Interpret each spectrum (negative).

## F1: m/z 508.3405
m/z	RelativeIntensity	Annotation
151.8132	30
196.0375	90	C5H11NO5P-
311.2954	930	C20H39O2- (loss of C5H12NO5P)
333.9636	30
360.1819	29
508.3408	999	precursor
Call: [M-H]- of LPE 20:0, C25H52NO7P (rule-based lipid annotation). RT = 386 s Energy setting: 21.5.

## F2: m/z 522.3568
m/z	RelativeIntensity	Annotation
58.0410	47
196.0364	67
325.3115	657	C21H41O2- (loss of C5H12NO5P)
331.6514	39
494.4048	38
522.3566	999	precursor
Call: Level 3: LPE 21:0 | C26H54NO7P | [M-H]-. Branching and the place of the chain on the backbone are not determined. RT = 442 s Energy setting: 21.5.

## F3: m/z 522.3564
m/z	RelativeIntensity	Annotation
58.0408	51
82.8909	35
85.0649	35
93.8929	33
136.9229	32
144.1911	37
196.0378	52	C5H11NO5P-
325.3112	923	C21H41O2- (loss of C5H12NO5P)
410.1223	35
522.3561	999	precursor
Call: Level 3: LPE 21:0 | C26H54NO7P | [M-H]-. Branching and the place of the chain on the backbone are not determined. RT = 453 s Energy setting: 21.5.

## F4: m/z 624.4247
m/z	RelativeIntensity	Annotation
53.9954	28
62.9067	28
64.8921	28
75.9752	24
95.8951	31
110.0570	28
164.0867	29
339.3260	266	C22H43O2-
564.4034	999	C29H59NO7P- (loss of C2H4O2)
568.1484	31
619.4149	32
Call: LPC 22:0, C30H62NO7P, [M+HCOO]-; lysophosphatidylcholine by its class-specific fragments. Branching and the place of the chain on the backbone are not determined. RT = 493 s Energy setting: 21.5.

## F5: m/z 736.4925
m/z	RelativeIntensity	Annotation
87.0634	44
99.8766	40
148.9317	37
152.9951	63	C3H6O5P-
184.1197	42
277.2175	691	C18H29O2-
279.2332	538	C18H31O2-
334.7485	41
361.8009	44
370.0592	46
468.7670	40
736.4933	999	precursor
Call: Likely formula C41H72NO8P ([M-H]-, ion C41H71NO8P-). Class: Glycerophospholipids. Estimated probability 0.98. RT = 506 s Energy setting: 21.5.

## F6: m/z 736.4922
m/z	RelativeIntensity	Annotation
70.9012	132
91.8930	19
152.9945	77
228.0238	20
277.2172	614	C18H29O2-
279.2016	25
279.2328	660	C18H31O2-
306.1662	20
355.8631	22
458.2675	35	C23H41NO6P-
692.7391	24
736.4921	999	precursor
Call: Likely formula C41H72NO8P ([M-H]-, ion C41H71NO8P-). Class: Glycerophospholipids. Estimated probability 0.98. RT = 517 s Energy setting: 21.5.

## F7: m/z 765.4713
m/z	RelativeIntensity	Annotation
53.9007	46
85.0543	76
152.9942	88
219.0280	81	C4H12O8P-
219.0458	73
277.2170	999	C18H29O2-
341.3130	55
545.1497	63
662.3731	62
765.4709	985	precursor
Call: Head-group and chain ions give phosphatidylglycerol (or its isomer BMP): PG 18:3_18:3, C42H71O10P, [M-H]-. Chain lengths come from the fragments; sn-positions and double-bond positions are open. RT = 542 s Energy setting: 21.5.

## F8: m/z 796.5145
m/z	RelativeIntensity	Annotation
72.9432	58
241.0332	57
249.1848	263
251.2014	325	C16H27O2-
277.2172	415	C18H29O2-
279.2334	377	C18H31O2-
520.1733	75
691.4288	73
736.4936	999	C41H71NO8P- (loss of C2H4O2)
Call: Level 3: PC 34:5 | C42H74NO8P | [M+HCOO]-. Only the total of carbons and double bonds is known. RT = 543 s Energy setting: 21.5.

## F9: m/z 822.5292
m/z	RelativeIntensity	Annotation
275.2021	467	C18H27O2-
277.2171	415	C18H29O2-
279.2331	308	C18H31O2-
524.8953	34
762.5078	999	C43H73NO8P- (loss of C2H4O2)
Call: Level 3: PC 36:6 | C44H76NO8P | [M+HCOO]-. Only the total of carbons and double bonds is known. RT = 555 s Energy setting: 21.5.

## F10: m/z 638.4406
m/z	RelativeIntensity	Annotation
85.9975	33
353.3432	213	C23H45O2-
536.3469	37
578.2780	45
578.4190	999	C30H61NO7P- (loss of C2H4O2)
Call: Level 3: LPC 23:0 | C31H64NO7P | [M+HCOO]-. The spectrum gives chain length, not branching or attachment site. RT = 557 s Energy setting: 21.5.

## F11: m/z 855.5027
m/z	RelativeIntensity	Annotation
95.0589	54
160.1005	13
241.0119	61	C6H10O8P-
277.2166	45	C18H29O2-
279.2328	31	C18H31O2-
353.7086	14
357.4362	11
395.2126	14
413.2106	39	C21H34O6P-
415.2247	39	C21H36O6P-
421.5164	12
575.2643	53
577.2808	21
594.4166	14
756.2325	19
855.5028	999	precursor
Call: Fragments are those of a phosphatidylinositol. Mass fits PI 18:2_18:3, C45H77O13P, as [M-H]-. RT = 559 s Energy setting: 21.5.

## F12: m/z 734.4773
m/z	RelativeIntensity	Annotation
70.9890	124
140.0103	37
275.2018	220	C18H27O2-
277.2171	999	C18H29O2-
279.2326	276	C18H31O2-
338.7617	20
474.2617	71	C23H41NO7P-
734.4787	357	precursor
Call: Fragments are those of a phosphatidylethanolamine. Mass fits PE 18:3_18:3, C41H70NO8P, as [M-H]-. RT = 576 s Energy setting: 21.5.

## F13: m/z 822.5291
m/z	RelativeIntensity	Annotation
71.0564	23
168.0417	12
277.2172	999	C18H29O2-
484.2840	19
502.2949	64	C25H45NO7P-
762.5080	768	C43H73NO8P- (loss of C2H4O2)
Call: [M+HCOO]- of PC 18:3_18:3, C44H76NO8P (rule-based lipid annotation). Double-bond positions are not determined. RT = 576 s Energy setting: 21.5.

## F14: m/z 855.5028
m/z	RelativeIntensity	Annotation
95.0589	59
136.1704	11
152.9940	11
182.0797	8
241.0113	61	C6H10O8P-
277.2167	32	C18H29O2-
279.2330	41	C18H31O2-
413.2112	18	C28H29O3-
415.2243	52	C21H36O6P-
575.2635	22	C27H44O11P-
577.2772	36	C27H46O11P-
635.0535	11
855.5026	999	precursor
Call: Head-group and chain ions give phosphatidylinositol: PI 18:2_18:3, C45H77O13P, [M-H]-. RT = 580 s Energy setting: 21.5.

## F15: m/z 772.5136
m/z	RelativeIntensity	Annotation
83.8705	44
227.2012	213	C14H27O2-
277.2172	679	C18H29O2-
452.2784	94	C21H43NO7P-
454.3447	46	C26H49NO3P-
525.1587	53
699.9075	50
712.4924	999	C39H71NO8P- (loss of C2H4O2)
Call: Fragments are those of a phosphatidylcholine. Mass fits PC 14:0_18:3, C40H74NO8P, as [M+HCOO]-. Double-bond positions are not determined. RT = 586 s Energy setting: 21.5.

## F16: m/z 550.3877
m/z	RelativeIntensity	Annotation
82.0081	14
196.0371	66	C5H11NO5P-
214.0481	19
216.9565	16
353.3423	752	C23H45O2- (loss of C5H12NO5P)
353.3864	20
392.8714	17
403.9262	15
550.3875	999	precursor
Call: [M-H]- of LPE 23:0, C28H58NO7P (rule-based lipid annotation). RT = 586 s Energy setting: 21.5.

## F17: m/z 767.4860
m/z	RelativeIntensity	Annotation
71.0204	156
86.0669	31
86.9605	31
152.9943	103
194.0020	34
223.1574	35
228.0636	31
265.2111	42
277.2171	393	C18H29O2-
279.2017	34
279.2329	650	C18H31O2-
296.2361	37
446.4581	38
447.5060	33
743.5055	41
767.4858	999	precursor
Call: phosphatidylglycerol (or its isomer BMP); PG 18:2_18:3; C42H73O10P; [M-H]-. RT = 586 s Energy setting: 21.5.

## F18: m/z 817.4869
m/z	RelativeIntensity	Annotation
154.9936	27
241.0110	76	C6H10O8P-
377.2092	37	C18H34O6P-
539.2617	40	C24H44O11P-
817.4877	999	precursor
Call: Likely formula C42H75O13P ([M-H]-, ion C42H74O13P-). Class: Glycerophospholipids. Estimated probability 0.94. RT = 587 s Energy setting: 21.5.

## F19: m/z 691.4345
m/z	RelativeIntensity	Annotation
78.9575	160
97.1359	65
152.9946	306
199.0976	63	C10H15O4-
208.9589	70
277.2171	999	C18H29O2-
413.2100	752	C21H34O6P-
431.2187	262
451.8294	71
691.4369	374	precursor
Call: Lipid: PA 18:3_18:3 (C39H65O8P, [M-H]-). RT = 593 s Energy setting: 21.5.

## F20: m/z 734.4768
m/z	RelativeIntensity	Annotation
140.0106	14
196.0372	10
277.2172	999	C18H29O2-
456.2519	18
474.2626	64	C23H41NO7P-
734.4767	227	precursor
Call: phosphatidylethanolamine; PE 18:3_18:3; C41H70NO8P; [M-H]-. Double-bond positions are not determined. RT = 596 s Energy setting: 21.5.

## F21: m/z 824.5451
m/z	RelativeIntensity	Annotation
105.9248	45
190.0096	53
277.2170	897	C18H29O2-
279.2334	356	C18H31O2-
764.5212	999	C43H75NO8P- (loss of C2H4O2)
Call: [M+HCOO]- of PC 18:2_18:3, C44H78NO8P (rule-based lipid annotation). RT = 597 s Energy setting: 21.5.

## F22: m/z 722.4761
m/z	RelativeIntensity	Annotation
67.9145	67
140.0102	93
154.9125	81
162.0987	81
263.2029	392
265.2172	894	C17H29O2-
277.2173	909	C18H29O2-
279.2328	999	C18H31O2-
665.6900	79
722.4742	721	precursor
Call: [M-H]- of PE 35:5, C40H70NO8P (rule-based lipid annotation). Only the total of carbons and double bonds is known. RT = 599 s Energy setting: 21.5.

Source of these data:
Sample origin: Solanum lycopersicum
Mass spectrometer: Thermo Q Exactive Plus Orbitrap
Strain: Moneymaker
Material: roots
Method: C30 reversed phase, negative mode
Extract: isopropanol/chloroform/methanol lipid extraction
Treatment: control (no waterlogging)
Sample: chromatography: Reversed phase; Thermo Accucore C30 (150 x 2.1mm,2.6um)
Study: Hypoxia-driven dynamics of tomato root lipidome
